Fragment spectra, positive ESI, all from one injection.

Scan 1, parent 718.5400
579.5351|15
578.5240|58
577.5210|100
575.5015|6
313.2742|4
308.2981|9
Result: Level 3: PE 34:1 | C39H76NO8P | [M+H]+. Sum composition; the individual chains are not resolved. Observed at 360 s.
Peak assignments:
  313.2742: C19H37O3+
  575.5015: C37H67O4+ loss of C2H10NO4P
  577.5210: C37H69O4+ loss of C2H8NO4P
  578.5240: C33H73NO4P+ loss of C6H4O4
  579.5351: C37H71O4+ loss of C2H6NO4P

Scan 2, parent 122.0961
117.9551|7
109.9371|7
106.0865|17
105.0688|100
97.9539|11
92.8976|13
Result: Ion formula C8H12N+; adduct and structure open. Estimated probability 0.99. Observed at 342 s.
Peak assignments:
  105.0688: C8H9+ loss of NH3

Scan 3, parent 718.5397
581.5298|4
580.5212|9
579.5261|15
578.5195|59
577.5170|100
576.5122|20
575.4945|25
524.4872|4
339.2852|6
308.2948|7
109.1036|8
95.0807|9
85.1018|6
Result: PE 34:1, C39H76NO8P, [M+H]+; phosphatidylethanolamine by its class-specific fragments. Observed at 426 s.
Peak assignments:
  85.1018: C6H13+
  308.2948: C20H38NO+
  576.5122: C33H71NO4P+ loss of C6H6O4
  577.5170: C37H69O4+ loss of C2H8NO4P

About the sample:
Organism listed for the study: Homo sapiens
Instrument: maXis
Medium: brain heart infusion broth
Setting: aerobic
Material: culture supernatant
Extract: SPE, 100% methanol elution
Method: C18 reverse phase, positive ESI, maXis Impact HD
Study: HMP cultures full set
Tags: bacteria, cultures, gut
Accession: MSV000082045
